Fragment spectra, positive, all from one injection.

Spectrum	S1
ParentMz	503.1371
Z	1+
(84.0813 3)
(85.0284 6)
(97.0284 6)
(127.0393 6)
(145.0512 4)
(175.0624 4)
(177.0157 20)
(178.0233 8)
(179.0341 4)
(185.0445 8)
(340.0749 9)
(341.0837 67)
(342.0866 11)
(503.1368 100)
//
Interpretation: Ion C19H28NaO14+, likely [M+Na]+ of C19H28O14; structure open. Class: Organooxygen compounds. (p = 0.96). Observed at 0.4 min.
Ranked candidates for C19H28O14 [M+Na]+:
- 0.11 COc1cc(O)cc(OC2OC(CO)C(O)C(O)C2O)c1OC1OC(CO)C(O)C(O)C1O (in silico)
- 0.04 COc1c(OC2OC(CO)C(O)C(O)C2O)ccc(OC2OC(CO)C(O)C(O)C2O)c1O (in silico)
- 0.04 COc1cc(OC2OC(CO)C(O)C(O)C2O)cc(O)c1OC1OC(CO)C(O)C(O)C1O (in silico)
- 0.81 not listed
Fragment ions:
- m/z 85.0284 C4H5O2+
- m/z 97.0284 C5H5O2+
- m/z 127.0393 C6H7O3+
- m/z 177.0157 C7H6NaO4+
- m/z 179.0341 C9H7O4+
- m/z 185.0445 C8H9O5+
- m/z 341.0837 C13H18NaO9+ (C6H10O5 lost)
- m/z 503.1368 C19H28NaO14+ (precursor)

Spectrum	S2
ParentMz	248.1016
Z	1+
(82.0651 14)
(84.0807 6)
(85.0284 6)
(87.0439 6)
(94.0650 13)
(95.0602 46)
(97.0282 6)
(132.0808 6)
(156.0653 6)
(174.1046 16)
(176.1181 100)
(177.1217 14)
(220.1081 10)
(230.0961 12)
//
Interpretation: Composition C12H14N3O3+; not identified further. Class: Carboxylic acids and derivatives. (p = 0.98). Observed at 0.4 min.
Fragment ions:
- m/z 82.0651 C5H8N+ (C7H6N2O3 lost)
- m/z 84.0807 C5H10N+ (C7H4N2O3 lost)
- m/z 85.0284 C4H5O2+ (C8H9N3O lost)
- m/z 87.0439 C4H7O2+ (C8H7N3O lost)
- m/z 94.0650 C6H8N+ (C6H6N2O3 lost)
- m/z 95.0602 C5H7N2+ (C7H7NO3 lost)
- m/z 97.0282 C5H5O2+ (C7H9N3O lost)
- m/z 132.0808 C9H10N+ (C3H4N2O3 lost)
- m/z 156.0653 C7H10NO3+ (C5H4N2 lost)
- m/z 176.1181 C10H14N3+ (C2O3 lost)
- m/z 220.1081 C11H14N3O2+ (CO lost)

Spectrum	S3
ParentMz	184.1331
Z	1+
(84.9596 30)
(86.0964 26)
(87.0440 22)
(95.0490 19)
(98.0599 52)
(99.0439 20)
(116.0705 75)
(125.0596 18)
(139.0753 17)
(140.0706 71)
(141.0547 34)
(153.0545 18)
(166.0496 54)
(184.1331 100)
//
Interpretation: Ion C10H18NO2+, likely [M+H]+ of C10H17NO2; structure open. (p = 0.90). Observed at 0.4 min.
Fragment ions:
- m/z 86.0964 C5H12N+ (C5H6O2 lost)
- m/z 87.0440 C4H7O2+ (C6H11N lost)
- m/z 95.0490 C6H7O+ (C4H11NO lost)
- m/z 98.0599 C5H8NO+ (C5H10O lost)
- m/z 99.0439 C5H7O2+ (C5H11N lost)
- m/z 116.0705 C5H10NO2+ (C5H8 lost)
- m/z 125.0596 C7H9O2+ (C3H9N lost)
- m/z 139.0753 C8H11O2+ (C2H7N lost)
- m/z 140.0706 C7H10NO2+ (C3H8 lost)
- m/z 184.1331 C10H18NO2+ (precursor)

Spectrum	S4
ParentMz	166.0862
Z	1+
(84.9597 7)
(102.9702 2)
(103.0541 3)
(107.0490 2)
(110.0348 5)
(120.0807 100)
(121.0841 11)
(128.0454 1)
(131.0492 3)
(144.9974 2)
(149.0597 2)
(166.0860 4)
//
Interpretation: Putatively Phenylalanine (C9H11NO2, [M+H]+): NC(Cc1ccccc1)C(=O)O Stereochemistry is not determined. Compound class: Organic acids and derivatives / Carboxylic acids and derivatives. Observed at 0.4 min.
Fragment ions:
- m/z 103.0541 C8H7+ (CH5NO2 lost)
- m/z 107.0490 C7H7O+ (C2H5NO lost)
- m/z 120.0807 C8H10N+ (CH2O2 lost)
- m/z 131.0492 C9H7O+ (H2O + NH3 lost)
- m/z 149.0597 C9H9O2+ (NH3 lost)
- m/z 166.0860 C9H12NO2+ (precursor)

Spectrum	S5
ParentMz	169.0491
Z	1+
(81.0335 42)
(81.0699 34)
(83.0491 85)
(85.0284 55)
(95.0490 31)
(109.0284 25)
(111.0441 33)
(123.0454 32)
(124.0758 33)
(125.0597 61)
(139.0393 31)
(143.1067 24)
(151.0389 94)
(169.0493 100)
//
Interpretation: Composition C8H9O4+; not identified further. (p = 1.00). Observed at 0.5 min.
Fragment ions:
- m/z 81.0335 C5H5O+ (C3H4O3 lost)
- m/z 81.0699 C6H9+ (C2O4 lost)
- m/z 83.0491 C5H7O+ (C3H2O3 lost)
- m/z 85.0284 C4H5O2+ (C4H4O2 lost)
- m/z 95.0490 C6H7O+ (C2H2O3 lost)
- m/z 109.0284 C6H5O2+ (C2H4O2 lost)
- m/z 111.0441 C6H7O2+ (C2H2O2 lost)
- m/z 125.0597 C7H9O2+ (CO2 lost)
- m/z 139.0393 C7H7O3+ (CH2O lost)
- m/z 151.0389 C8H7O3+ (H2O lost)
- m/z 169.0493 C8H9O4+ (precursor)

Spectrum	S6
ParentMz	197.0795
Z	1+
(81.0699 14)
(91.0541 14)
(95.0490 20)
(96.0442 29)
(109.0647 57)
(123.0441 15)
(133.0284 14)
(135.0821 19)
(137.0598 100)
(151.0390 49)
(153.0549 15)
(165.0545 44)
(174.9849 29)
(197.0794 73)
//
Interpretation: Composition C10H13O4+; not identified further. (p = 1.00). Observed at 0.5 min.
Fragment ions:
- m/z 81.0699 C6H9+ (C4H4O4 lost)
- m/z 91.0541 C7H7+ (C3H6O4 lost)
- m/z 95.0490 C6H7O+ (C4H6O3 lost)
- m/z 109.0647 C7H9O+ (C3H4O3 lost)
- m/z 123.0441 C7H7O2+ (C3H6O2 lost)
- m/z 133.0284 C8H5O2+ (C2H8O2 lost)
- m/z 137.0598 C8H9O2+ (C2H4O2 lost)
- m/z 151.0390 C8H7O3+ (C2H6O lost)
- m/z 153.0549 C8H9O3+ (C2H4O lost)
- m/z 165.0545 C9H9O3+ (CH4O lost)
- m/z 197.0794 C10H13O4+ (precursor)

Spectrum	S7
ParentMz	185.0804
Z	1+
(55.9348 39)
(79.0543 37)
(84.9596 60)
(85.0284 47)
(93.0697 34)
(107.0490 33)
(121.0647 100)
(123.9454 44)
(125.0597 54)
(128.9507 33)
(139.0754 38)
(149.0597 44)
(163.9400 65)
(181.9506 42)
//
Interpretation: Composition C9H13O4+; not identified further. (p = 0.98). Observed at 0.6 min.
Fragment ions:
- m/z 79.0543 C6H7+ (C3H6O4 lost)
- m/z 85.0284 C4H5O2+ (C5H8O2 lost)
- m/z 93.0697 C7H9+ (C2H4O4 lost)
- m/z 107.0490 C7H7O+ (C2H6O3 lost)
- m/z 121.0647 C8H9O+ (CH2O2 + H2O lost)
- m/z 125.0597 C7H9O2+ (C2H4O2 lost)
- m/z 139.0754 C8H11O2+ (CH2O2 lost)
- m/z 149.0597 C9H9O2+ (2 H2O lost)

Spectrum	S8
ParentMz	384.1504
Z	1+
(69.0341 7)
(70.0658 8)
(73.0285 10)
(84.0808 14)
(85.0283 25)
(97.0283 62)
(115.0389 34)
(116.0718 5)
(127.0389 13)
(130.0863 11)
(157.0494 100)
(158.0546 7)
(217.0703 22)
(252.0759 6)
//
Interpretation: Ion C14H26NO11+, likely [M+NH4]+ of C14H22O11; structure open. Class: Organooxygen compounds. (p = 0.97). Observed at 0.6 min.
Fragment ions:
- m/z 69.0341 C4H5O+
- m/z 73.0285 C3H5O2+
- m/z 85.0283 C4H5O2+
- m/z 97.0283 C5H5O2+
- m/z 115.0389 C5H7O3+
- m/z 127.0389 C6H7O3+
- m/z 157.0494 C7H9O4+
- m/z 217.0703 C9H13O6+ (C5H13NO5 lost)

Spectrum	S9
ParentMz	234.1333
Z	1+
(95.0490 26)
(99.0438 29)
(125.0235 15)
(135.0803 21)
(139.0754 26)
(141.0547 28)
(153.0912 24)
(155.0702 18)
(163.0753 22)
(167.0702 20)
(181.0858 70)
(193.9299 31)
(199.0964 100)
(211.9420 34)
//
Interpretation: Ion C10H20NO5+, likely [M+NH4]+ of C10H16O5; structure open. (p = 0.96). Observed at 0.6 min.
Fragment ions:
- m/z 95.0490 C6H7O+ (C4H13NO4 lost)
- m/z 99.0438 C5H7O2+ (C5H13NO3 lost)
- m/z 125.0235 C6H5O3+ (C4H15NO2 lost)
- m/z 135.0803 C9H11O+ (CH9NO4 lost)
- m/z 139.0754 C8H11O2+ (C2H9NO3 lost)
- m/z 141.0547 C7H9O3+ (C3H11NO2 lost)
- m/z 153.0912 C9H13O2+ (CH7NO3 lost)
- m/z 155.0702 C8H11O3+ (C2H9NO2 lost)
- m/z 163.0753 C10H11O2+ (H9NO3 lost)
- m/z 167.0702 C9H11O3+ (CH9NO2 lost)
- m/z 181.0858 C10H13O3+ (2 H2O + NH3 lost)
- m/z 199.0964 C10H15O4+ (H2O + NH3 lost)

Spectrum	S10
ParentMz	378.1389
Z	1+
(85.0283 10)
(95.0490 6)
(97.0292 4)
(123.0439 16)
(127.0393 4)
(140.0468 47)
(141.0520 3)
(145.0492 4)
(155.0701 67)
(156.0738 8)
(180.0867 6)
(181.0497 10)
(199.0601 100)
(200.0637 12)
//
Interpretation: Glucosyringic acid, COc1cc(C(=O)O)cc(OC)c1OC1OC(CO)C(O)C(O)C1O or a close isomer (C15H20O10, [M+NH4]+). Class: Tannins. (p = 0.94). Observed at 0.7 min.
Ranked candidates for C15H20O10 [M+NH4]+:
- 0.40 Glucosyringic acid, COc1cc(C(=O)O)cc(OC)c1OC1OC(CO)C(O)C(O)C1O
- 0.12 Benzoic acid + 1O, 2MeO, O-Hex, COc1cc(C(=O)OC2OC(CO)C(O)C(O)C2O)cc(OC)c1O
- 0.48 not listed
Fragment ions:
- m/z 85.0283 C4H5O2+
- m/z 95.0490 C6H7O+
- m/z 123.0439 C7H7O2+
- m/z 145.0492 C6H9O4+
- m/z 155.0701 C8H11O3+
- m/z 180.0867 C6H14NO5+ (C9H10O5 lost)
- m/z 181.0497 C9H9O4+ (C6H15NO6 lost)
- m/z 199.0601 C9H11O5+ (C6H13NO5 lost)

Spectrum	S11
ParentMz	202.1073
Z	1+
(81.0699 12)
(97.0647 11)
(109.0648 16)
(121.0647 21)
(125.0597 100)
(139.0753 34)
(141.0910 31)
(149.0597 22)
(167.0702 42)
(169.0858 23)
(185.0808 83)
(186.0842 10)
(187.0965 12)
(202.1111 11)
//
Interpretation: Composition C9H16NO4+; not identified further. (p = 1.00). Observed at 0.8 min.
Fragment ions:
- m/z 81.0699 C6H9+ (C3H7NO4 lost)
- m/z 97.0647 C6H9O+ (C3H7NO3 lost)
- m/z 109.0648 C7H9O+ (C2H7NO3 lost)
- m/z 121.0647 C8H9O+ (CH7NO3 lost)
- m/z 125.0597 C7H9O2+ (C2H7NO2 lost)
- m/z 139.0753 C8H11O2+ (CH5NO2 lost)
- m/z 141.0910 C8H13O2+ (CH3NO2 lost)
- m/z 149.0597 C9H9O2+ (2 H2O + NH3 lost)
- m/z 167.0702 C9H11O3+ (H2O + NH3 lost)
- m/z 185.0808 C9H13O4+ (NH3 lost)

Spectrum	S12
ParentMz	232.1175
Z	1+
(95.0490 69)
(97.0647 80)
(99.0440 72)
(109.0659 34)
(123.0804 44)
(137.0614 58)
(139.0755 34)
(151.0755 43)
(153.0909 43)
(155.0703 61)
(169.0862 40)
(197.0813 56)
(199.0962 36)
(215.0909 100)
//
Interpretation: Tentative composition C10H18NO5+. (p = 0.76). Observed at 0.8 min.
Fragment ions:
- m/z 95.0490 C6H7O+ (C4H11NO4 lost)
- m/z 97.0647 C6H9O+ (C4H9NO4 lost)
- m/z 99.0440 C5H7O2+ (C5H11NO3 lost)
- m/z 109.0659 C7H9O+ (C3H9NO4 lost)
- m/z 139.0755 C8H11O2+ (C2H7NO3 lost)
- m/z 151.0755 C9H11O2+ (CH7NO3 lost)
- m/z 153.0909 C9H13O2+ (CH5NO3 lost)
- m/z 155.0703 C8H11O3+ (C2H7NO2 lost)
- m/z 169.0862 C9H13O3+ (CH5NO2 lost)
- m/z 197.0813 C10H13O4+ (H2O + NH3 lost)
- m/z 215.0909 C10H15O5+ (NH3 lost)

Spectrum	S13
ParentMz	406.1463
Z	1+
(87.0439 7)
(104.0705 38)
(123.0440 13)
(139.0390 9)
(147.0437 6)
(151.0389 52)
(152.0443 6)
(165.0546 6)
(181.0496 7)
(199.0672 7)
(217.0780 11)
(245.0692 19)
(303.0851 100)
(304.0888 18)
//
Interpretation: Ion C20H24NO8+, likely [M+H]+ of C20H23NO8; structure open. Class: Flavonoids. (p = 0.94). Observed at 0.9 min.
Ranked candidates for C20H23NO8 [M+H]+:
- 0.20 O=C(O)CCCNCc1c(O)cc(O)c2c1OC(c1ccc(O)c(O)c1)C(O)C2 (in silico)
- 0.80 not listed
Fragment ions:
- m/z 87.0439 C4H7O2+
- m/z 104.0705 C4H10NO2+
- m/z 123.0440 C7H7O2+
- m/z 139.0390 C7H7O3+
- m/z 147.0437 C9H7O2+
- m/z 151.0389 C8H7O3+
- m/z 165.0546 C9H9O3+
- m/z 181.0496 C9H9O4+
- m/z 303.0851 C16H15O6+ (C4H9NO2 lost)

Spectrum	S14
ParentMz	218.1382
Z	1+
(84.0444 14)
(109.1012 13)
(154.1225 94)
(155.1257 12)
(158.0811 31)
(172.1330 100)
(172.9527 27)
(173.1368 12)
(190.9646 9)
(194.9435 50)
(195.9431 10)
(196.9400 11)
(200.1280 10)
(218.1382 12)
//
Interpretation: Composition C10H20NO4+; not identified further. (p = 0.99). Observed at 0.9 min.
Fragment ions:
- m/z 84.0444 C4H6NO+ (C6H14O3 lost)
- m/z 109.1012 C8H13+ (C2H7NO4 lost)
- m/z 154.1225 C9H16NO+ (CH2O2 + H2O lost)
- m/z 158.0811 C7H12NO3+ (C3H8O lost)
- m/z 172.1330 C9H18NO2+ (CH2O2 lost)
- m/z 200.1280 C10H18NO3+ (H2O lost)
- m/z 218.1382 C10H20NO4+ (precursor)

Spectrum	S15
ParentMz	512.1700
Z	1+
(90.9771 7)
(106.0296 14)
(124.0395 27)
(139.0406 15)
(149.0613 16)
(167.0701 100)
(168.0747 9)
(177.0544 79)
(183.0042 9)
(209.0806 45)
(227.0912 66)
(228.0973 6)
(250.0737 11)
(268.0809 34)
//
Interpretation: Unassigned. Observed at 1.1 min.

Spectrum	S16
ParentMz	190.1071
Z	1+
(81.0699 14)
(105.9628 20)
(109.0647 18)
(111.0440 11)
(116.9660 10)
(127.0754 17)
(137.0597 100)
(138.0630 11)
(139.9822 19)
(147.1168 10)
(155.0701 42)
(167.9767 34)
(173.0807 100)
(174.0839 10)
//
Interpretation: Ion C8H16NO4+, likely [M+NH4]+ of C8H12O4; structure open. (p = 0.95). Observed at 1.1 min.
Fragment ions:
- m/z 81.0699 C6H9+ (C2H7NO4 lost)
- m/z 109.0647 C7H9O+ (CH7NO3 lost)
- m/z 111.0440 C6H7O2+ (C2H9NO2 lost)
- m/z 127.0754 C7H11O2+ (CH5NO2 lost)
- m/z 137.0597 C8H9O2+ (2 H2O + NH3 lost)
- m/z 155.0701 C8H11O3+ (H2O + NH3 lost)
- m/z 173.0807 C8H13O4+ (NH3 lost)

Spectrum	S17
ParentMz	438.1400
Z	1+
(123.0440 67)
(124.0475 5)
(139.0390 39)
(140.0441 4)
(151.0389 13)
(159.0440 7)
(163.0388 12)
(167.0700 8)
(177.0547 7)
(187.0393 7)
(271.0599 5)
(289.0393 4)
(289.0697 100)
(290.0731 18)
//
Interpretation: Ion C20H24NO10+, likely [M+NH4]+ of C20H20O10; structure open. Class: Flavonoids. (p = 0.99). Observed at 1.2 min.
Fragment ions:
- m/z 123.0440 C7H7O2+
- m/z 139.0390 C7H7O3+
- m/z 151.0389 C8H7O3+
- m/z 159.0440 C10H7O2+
- m/z 163.0388 C9H7O3+
- m/z 167.0700 C9H11O3+
- m/z 177.0547 C10H9O3+
- m/z 187.0393 C11H7O3+
- m/z 271.0599 C15H11O5+ (C5H13NO5 lost)
- m/z 289.0697 C15H13O6+ (C5H11NO4 lost)

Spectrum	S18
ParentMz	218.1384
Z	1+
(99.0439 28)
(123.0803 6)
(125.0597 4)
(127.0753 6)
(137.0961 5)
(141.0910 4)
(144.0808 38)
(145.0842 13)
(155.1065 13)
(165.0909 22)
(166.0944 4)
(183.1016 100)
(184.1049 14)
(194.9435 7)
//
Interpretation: Ion C10H20NO4+, likely [M+NH4]+ of C10H16O4; structure open. (p = 0.95). Observed at 1.2 min.
Ranked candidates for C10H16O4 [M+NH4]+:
- 0.44 6,9-dioxo-decanoic acid, CC(=O)CCC(=O)CCCCC(=O)O
- 0.56 not listed
Fragment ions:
- m/z 99.0439 C5H7O2+ (C5H13NO2 lost)
- m/z 127.0753 C7H11O2+ (C3H9NO2 lost)
- m/z 137.0961 C9H13O+ (CH7NO3 lost)
- m/z 141.0910 C8H13O2+ (C2H7NO2 lost)
- m/z 155.1065 C9H15O2+ (CH5NO2 lost)
- m/z 165.0909 C10H13O2+ (2 H2O + NH3 lost)
- m/z 183.1016 C10H15O3+ (H2O + NH3 lost)

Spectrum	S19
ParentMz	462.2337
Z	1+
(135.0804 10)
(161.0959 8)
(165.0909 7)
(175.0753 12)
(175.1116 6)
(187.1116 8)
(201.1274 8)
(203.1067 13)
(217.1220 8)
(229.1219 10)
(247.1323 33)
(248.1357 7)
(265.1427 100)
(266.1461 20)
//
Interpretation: Ion C21H36NO10+, likely [M+NH4]+ of C21H32O10; structure open. Class: Prenol lipids. (p = 0.99). Observed at 1.4 min.
Ranked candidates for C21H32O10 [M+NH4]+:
- 0.28 dihydrophaseic acid 4-O-glucoside, CC(C=CC1(O)C2(C)COC1(C)CC(OC1OC(CO)C(O)C(O)C1O)C2)=CC(=O)O
- 0.05 CC1C2(OC3OC(CO)C(O)C(O)C3O)CC34CC(=O)OC3(CC(O)C4C)C1(C)CO2
- 0.67 not listed
Fragment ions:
- m/z 135.0804 C9H11O+
- m/z 161.0959 C11H13O+
- m/z 165.0909 C10H13O2+
- m/z 175.0753 C11H11O2+
- m/z 175.1116 C12H15O+
- m/z 187.1116 C13H15O+
- m/z 201.1274 C14H17O+
- m/z 203.1067 C13H15O2+
- m/z 217.1220 C14H17O2+
- m/z 229.1219 C15H17O2+
- m/z 247.1323 C15H19O3+
- m/z 265.1427 C15H21O4+ (C6H15NO6 lost)

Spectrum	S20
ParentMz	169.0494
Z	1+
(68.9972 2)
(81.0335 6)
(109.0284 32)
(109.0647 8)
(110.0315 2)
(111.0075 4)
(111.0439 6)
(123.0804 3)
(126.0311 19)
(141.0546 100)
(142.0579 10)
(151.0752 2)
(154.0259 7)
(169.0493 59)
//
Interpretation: Ion C8H9O4+, likely [M+H]+ of C8H8O4; structure open. (p = 0.83). Observed at 1.4 min.
Ranked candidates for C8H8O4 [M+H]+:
- 0.30 2,6-Dimethoxyquinone, COC1=CC(=O)C=C(OC)C1=O
- 0.17 2,5-Dimethoxy-1,4-benzoquinone, COC1=CC(=O)C(OC)=CC1=O
- 0.09 4,5-dimethoxycyclohexa-3,5-diene-1,2-dione, COC1=CC(=O)C(=O)C=C1OC
- 0.05 3,5-dimethoxycyclohexa-3,5-diene-1,2-dione, COC1=CC(=O)C(=O)C(OC)=C1
- 0.39 not listed
Fragment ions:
- m/z 81.0335 C5H5O+ (C3H4O3 lost)
- m/z 109.0284 C6H5O2+ (C2H4O2 lost)
- m/z 111.0075 C5H3O3+ (C3H6O lost)
- m/z 111.0439 C6H7O2+ (C2H2O2 lost)
- m/z 141.0546 C7H9O3+ (CO lost)
- m/z 169.0493 C8H9O4+ (precursor)

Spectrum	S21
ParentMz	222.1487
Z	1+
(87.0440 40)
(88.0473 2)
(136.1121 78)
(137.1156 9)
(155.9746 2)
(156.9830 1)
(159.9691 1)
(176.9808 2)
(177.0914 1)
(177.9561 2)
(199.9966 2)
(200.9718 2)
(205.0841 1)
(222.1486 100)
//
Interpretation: Composition C13H20NO2+; not identified further. (p = 1.00). Observed at 1.4 min.
Fragment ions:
- m/z 87.0440 C4H7O2+ (C9H13N lost)
- m/z 136.1121 C9H14N+ (C4H6O2 lost)
- m/z 222.1486 C13H20NO2+ (precursor)

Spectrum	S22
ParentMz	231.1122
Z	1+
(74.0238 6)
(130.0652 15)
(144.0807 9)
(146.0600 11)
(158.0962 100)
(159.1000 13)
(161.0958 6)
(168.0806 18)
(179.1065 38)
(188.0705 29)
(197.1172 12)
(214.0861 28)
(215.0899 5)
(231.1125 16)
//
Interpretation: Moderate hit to Tetrahydroharman-3-carboxylic acid, CC1NC(C(=O)O)Cc2c1[nH]c1ccccc21; C13H14N2O2 as [M+H]+. The formula is firmer than the structure. Belongs to Alkaloids and derivatives / Harmala alkaloids. Observed at 1.5 min.
Fragment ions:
- m/z 74.0238 C2H4NO2+ (C11H11N lost)
- m/z 130.0652 C9H8N+ (C4H7NO2 lost)
- m/z 144.0807 C10H10N+ (C3H5NO2 lost)
- m/z 146.0600 C9H8NO+ (C4H7NO lost)
- m/z 158.0962 C11H12N+ (C2H3NO2 lost)
- m/z 168.0806 C12H10N+ (CH5NO2 lost)
- m/z 188.0705 C11H10NO2+ (C2H5N lost)
- m/z 214.0861 C13H12NO2+ (NH3 lost)
- m/z 231.1125 C13H15N2O2+ (precursor)

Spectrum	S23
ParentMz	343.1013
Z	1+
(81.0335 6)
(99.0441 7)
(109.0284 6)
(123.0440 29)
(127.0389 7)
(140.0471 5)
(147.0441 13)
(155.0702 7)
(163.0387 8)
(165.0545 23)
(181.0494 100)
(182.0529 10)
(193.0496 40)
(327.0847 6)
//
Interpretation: Composition C15H19O9+; not identified further. (p = 0.99). Observed at 1.5 min.
Fragment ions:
- m/z 81.0335 C5H5O+
- m/z 99.0441 C5H7O2+
- m/z 109.0284 C6H5O2+
- m/z 123.0440 C7H7O2+
- m/z 127.0389 C6H7O3+
- m/z 147.0441 C9H7O2+ (C6H12O7 lost)
- m/z 155.0702 C8H11O3+ (C7H8O6 lost)
- m/z 163.0387 C9H7O3+ (C6H12O6 lost)
- m/z 165.0545 C9H9O3+ (C6H10O6 lost)
- m/z 181.0494 C9H9O4+ (C6H10O5 lost)
- m/z 193.0496 C10H9O4+ (C5H10O5 lost)

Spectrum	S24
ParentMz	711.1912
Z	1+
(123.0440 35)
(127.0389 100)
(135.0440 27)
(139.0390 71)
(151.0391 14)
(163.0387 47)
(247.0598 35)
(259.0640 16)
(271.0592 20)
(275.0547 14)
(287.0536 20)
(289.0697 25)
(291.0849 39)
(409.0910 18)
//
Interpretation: Ion C35H35O16+, likely [M+H]+ of C35H34O16; structure open. Class: Flavonoids. (p = 0.97). Observed at 1.5 min.
Ranked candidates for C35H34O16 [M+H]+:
- 0.16 Oc1cc(O)c2c(c1)OC(c1ccc(O)c(O)c1)C(OC1OCC(O)C(O)C1O)C2c1c(O)cc(O)c2c1OC(c1ccc(O)c(O)c1)C(O)C2 (in silico)
- 0.06 Oc1cc(O)c2c(c1)OC(c1ccc(O)c(O)c1)C(O)C2c1c(OC2OCC(O)C(O)C2O)cc(O)c2c1OC(c1ccc(O)c(O)c1)C(O)C2
- 0.78 not listed
Fragment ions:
- m/z 123.0440 C7H7O2+
- m/z 127.0389 C6H7O3+
- m/z 135.0440 C8H7O2+
- m/z 139.0390 C7H7O3+
- m/z 151.0391 C8H7O3+
- m/z 163.0387 C9H7O3+
- m/z 247.0598 C13H11O5+
- m/z 259.0640 C7H15O10+
- m/z 271.0592 C15H11O5+
- m/z 275.0547 C14H11O6+
- m/z 287.0536 C15H11O6+
- m/z 289.0697 C15H13O6+
- m/z 291.0849 C15H15O6+
- m/z 409.0910 C22H17O8+

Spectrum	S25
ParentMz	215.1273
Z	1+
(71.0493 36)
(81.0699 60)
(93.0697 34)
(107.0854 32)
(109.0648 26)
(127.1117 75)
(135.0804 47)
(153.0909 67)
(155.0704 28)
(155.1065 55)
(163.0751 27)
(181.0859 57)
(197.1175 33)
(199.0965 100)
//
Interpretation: Composition C11H19O4+; not identified further. (p = 0.98). Observed at 1.5 min.
Fragment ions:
- m/z 71.0493 C4H7O+ (C7H12O3 lost)
- m/z 81.0699 C6H9+ (C5H10O4 lost)
- m/z 93.0697 C7H9+ (C4H10O4 lost)
- m/z 107.0854 C8H11+ (C3H8O4 lost)
- m/z 109.0648 C7H9O+ (C4H10O3 lost)
- m/z 127.1117 C8H15O+ (C3H4O3 lost)
- m/z 135.0804 C9H11O+ (C2H8O3 lost)
- m/z 153.0909 C9H13O2+ (C2H6O2 lost)
- m/z 155.0704 C8H11O3+ (C3H8O lost)
- m/z 155.1065 C9H15O2+ (C2H4O2 lost)
- m/z 163.0751 C10H11O2+ (CH8O2 lost)
- m/z 181.0859 C10H13O3+ (CH6O lost)
- m/z 197.1175 C11H17O3+ (H2O lost)
- m/z 199.0965 C10H15O4+ (CH4 lost)

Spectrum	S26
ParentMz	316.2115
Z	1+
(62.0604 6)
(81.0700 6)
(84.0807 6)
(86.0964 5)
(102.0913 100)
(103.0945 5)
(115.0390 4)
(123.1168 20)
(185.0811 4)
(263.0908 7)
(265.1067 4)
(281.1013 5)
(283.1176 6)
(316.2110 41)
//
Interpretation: Ion C16H30NO5+, likely [M+H]+ of C16H29NO5; structure open. Class: Fatty Acyls. (p = 0.91). Observed at 1.6 min.
Ranked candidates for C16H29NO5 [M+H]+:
- 0.10 COC(=O)CCC(=O)OCCN1C(C)(C)CC(O)CC1(C)C
- 0.04 CC1(C)CC(OC(=O)CCCC(=O)O)CC(C)(C)N1CCO (in silico)
- 0.04 COC(=O)CCC(=O)OC1CC(C)(C)N(CCO)C(C)(C)C1 (in silico)
- 0.82 not listed
Fragment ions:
- m/z 62.0604 C2H8NO+
- m/z 81.0700 C6H9+
- m/z 84.0807 C5H10N+
- m/z 86.0964 C5H12N+
- m/z 102.0913 C5H12NO+
- m/z 123.1168 C9H15+ (C7H15NO5 lost)
- m/z 316.2110 C16H30NO5+ (precursor)

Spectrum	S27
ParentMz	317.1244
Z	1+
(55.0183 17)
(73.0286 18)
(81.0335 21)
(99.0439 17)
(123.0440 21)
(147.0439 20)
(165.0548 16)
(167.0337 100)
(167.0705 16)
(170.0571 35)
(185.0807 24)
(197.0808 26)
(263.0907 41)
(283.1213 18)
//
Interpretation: Ion C14H21O8+, likely [M+H]+ of C14H20O8; structure open. (p = 0.97). Observed at 1.6 min.
Fragment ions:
- m/z 55.0183 C3H3O+
- m/z 73.0286 C3H5O2+
- m/z 81.0335 C5H5O+
- m/z 99.0439 C5H7O2+
- m/z 123.0440 C7H7O2+ (C7H14O6 lost)
- m/z 147.0439 C9H7O2+ (C5H14O6 lost)
- m/z 165.0548 C9H9O3+ (C5H12O5 lost)
- m/z 167.0337 C8H7O4+ (C6H14O4 lost)
- m/z 167.0705 C9H11O3+ (C5H10O5 lost)
- m/z 185.0807 C9H13O4+ (C5H8O4 lost)
- m/z 197.0808 C10H13O4+ (C4H8O4 lost)
- m/z 263.0907 C14H15O5+ (3 H2O lost)

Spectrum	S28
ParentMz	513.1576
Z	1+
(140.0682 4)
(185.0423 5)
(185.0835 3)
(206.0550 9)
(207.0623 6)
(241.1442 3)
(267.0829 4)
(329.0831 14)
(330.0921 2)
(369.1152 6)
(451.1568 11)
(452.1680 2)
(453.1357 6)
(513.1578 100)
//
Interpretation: Ion C21H30NaO13+, likely [M+Na]+ of C21H30O13; structure open. Class: Saccharolipids. (p = 0.97). Observed at 1.6 min.
Ranked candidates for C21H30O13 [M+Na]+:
- 0.15 COc1cc(CO)cc(OC)c1OC1OC(COC(=O)CC(C)(O)CC(=O)O)C(O)C(O)C1O (in silico)
- 0.06 COc1cc(OC2OC(COC(=O)CC(C)(O)CC(=O)O)C(O)C(O)C2O)cc(OC)c1OC (in silico)
- 0.79 not listed
Fragment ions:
- m/z 185.0423 C6H10NaO5+
- m/z 207.0623 C9H12NaO4+
- m/z 241.1442 C13H21O4+
- m/z 267.0829 C11H16NaO6+
- m/z 329.0831 C12H18NaO9+ (C9H12O4 lost)
- m/z 451.1568 C20H28NaO10+ (CH2O3 lost)
- m/z 453.1357 C19H26NaO11+ (C2H4O2 lost)
- m/z 513.1578 C21H30NaO13+ (precursor)

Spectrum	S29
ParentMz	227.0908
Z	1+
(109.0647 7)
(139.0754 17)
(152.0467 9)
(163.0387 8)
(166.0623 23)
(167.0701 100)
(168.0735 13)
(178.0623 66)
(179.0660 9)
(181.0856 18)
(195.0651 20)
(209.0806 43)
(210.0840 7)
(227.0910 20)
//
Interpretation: Composition C11H15O5+; not identified further. (p = 1.00). Observed at 1.7 min.
Fragment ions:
- m/z 109.0647 C7H9O+ (C4H6O4 lost)
- m/z 139.0754 C8H11O2+ (C3H4O3 lost)
- m/z 163.0387 C9H7O3+ (C2H8O2 lost)
- m/z 167.0701 C9H11O3+ (C2H4O2 lost)
- m/z 181.0856 C10H13O3+ (CH2O2 lost)
- m/z 195.0651 C10H11O4+ (CH4O lost)
- m/z 209.0806 C11H13O4+ (H2O lost)
- m/z 227.0910 C11H15O5+ (precursor)

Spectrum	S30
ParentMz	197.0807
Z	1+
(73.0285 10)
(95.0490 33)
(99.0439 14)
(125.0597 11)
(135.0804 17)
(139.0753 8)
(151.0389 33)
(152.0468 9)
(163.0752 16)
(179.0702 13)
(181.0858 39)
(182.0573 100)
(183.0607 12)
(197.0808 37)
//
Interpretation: Composition C10H13O4+; not identified further. (p = 1.00). Observed at 1.7 min.
Fragment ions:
- m/z 73.0285 C3H5O2+ (C7H8O2 lost)
- m/z 95.0490 C6H7O+ (C4H6O3 lost)
- m/z 99.0439 C5H7O2+ (C5H6O2 lost)
- m/z 125.0597 C7H9O2+ (C3H4O2 lost)
- m/z 135.0804 C9H11O+ (CH2O3 lost)
- m/z 139.0753 C8H11O2+ (C2H2O2 lost)
- m/z 151.0389 C8H7O3+ (C2H6O lost)
- m/z 179.0702 C10H11O3+ (H2O lost)
- m/z 197.0808 C10H13O4+ (precursor)

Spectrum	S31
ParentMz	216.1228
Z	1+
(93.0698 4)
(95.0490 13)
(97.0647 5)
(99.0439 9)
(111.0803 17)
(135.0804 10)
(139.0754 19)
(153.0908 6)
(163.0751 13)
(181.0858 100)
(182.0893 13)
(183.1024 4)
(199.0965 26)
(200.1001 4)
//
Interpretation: Ion C10H18NO4+, likely [M+NH4]+ of C10H14O4; structure open. (p = 0.98). Observed at 1.7 min.
Ranked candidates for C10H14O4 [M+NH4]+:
- 0.15 1-(2-methyl-5-oxooxolan-2-yl)pentane-1,4-dione, CC(=O)CCC(=O)C1(C)CCC(=O)O1
- 0.03 5-methyl-5-[(5-oxooxolan-2-yl)methyl]oxolan-2-one, CC1(CC2CCC(=O)O2)CCC(=O)O1
- 0.82 not listed
Fragment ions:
- m/z 93.0698 C7H9+ (C3H9NO4 lost)
- m/z 95.0490 C6H7O+ (C4H11NO3 lost)
- m/z 97.0647 C6H9O+ (C4H9NO3 lost)
- m/z 99.0439 C5H7O2+ (C5H11NO2 lost)
- m/z 111.0803 C7H11O+ (C3H7NO3 lost)
- m/z 135.0804 C9H11O+ (CH7NO3 lost)
- m/z 139.0754 C8H11O2+ (C2H7NO2 lost)
- m/z 153.0908 C9H13O2+ (CH5NO2 lost)
- m/z 163.0751 C10H11O2+ (2 H2O + NH3 lost)
- m/z 181.0858 C10H13O3+ (H2O + NH3 lost)
- m/z 199.0965 C10H15O4+ (NH3 lost)

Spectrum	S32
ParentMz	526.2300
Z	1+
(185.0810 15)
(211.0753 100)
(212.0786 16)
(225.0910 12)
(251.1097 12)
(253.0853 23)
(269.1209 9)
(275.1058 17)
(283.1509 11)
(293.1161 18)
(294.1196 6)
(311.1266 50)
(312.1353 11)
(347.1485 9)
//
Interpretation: Ion C25H36NO11+, likely [M+NH4]+ of C25H32O11; structure open. Class: Diarylheptanoids. (p = 0.98). Observed at 1.8 min.
Fragment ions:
- m/z 185.0810 C9H13O4+
- m/z 211.0753 C14H11O2+
- m/z 225.0910 C15H13O2+
- m/z 253.0853 C16H13O3+
- m/z 269.1209 C10H21O8+
- m/z 275.1058 C19H15O2+
- m/z 347.1485 C19H23O6+ (C6H13NO5 lost)

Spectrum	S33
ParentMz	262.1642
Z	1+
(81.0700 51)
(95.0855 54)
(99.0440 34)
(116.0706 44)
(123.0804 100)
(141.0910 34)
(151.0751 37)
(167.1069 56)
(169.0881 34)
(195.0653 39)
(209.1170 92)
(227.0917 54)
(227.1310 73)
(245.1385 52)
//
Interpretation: Composition C12H24NO5+; not identified further. (p = 1.00). Observed at 1.8 min.
Fragment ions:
- m/z 81.0700 C6H9+ (C6H15NO5 lost)
- m/z 95.0855 C7H11+ (C5H13NO5 lost)
- m/z 99.0440 C5H7O2+ (C7H17NO3 lost)
- m/z 141.0910 C8H13O2+ (C4H11NO3 lost)
- m/z 151.0751 C9H11O2+ (C3H13NO3 lost)
- m/z 167.1069 C10H15O2+ (C2H9NO3 lost)
- m/z 209.1170 C12H17O3+ (2 H2O + NH3 lost)
- m/z 245.1385 C12H21O5+ (NH3 lost)

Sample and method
Organism or sample type: Homo sapiens
Acquired on: Q Exactive
Preparation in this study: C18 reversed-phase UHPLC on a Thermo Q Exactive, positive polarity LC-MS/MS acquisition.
Material: feces
Method: C18 RP-UHPLC, positive mode, Q Exactive
Dataset: ONR HumanStudy
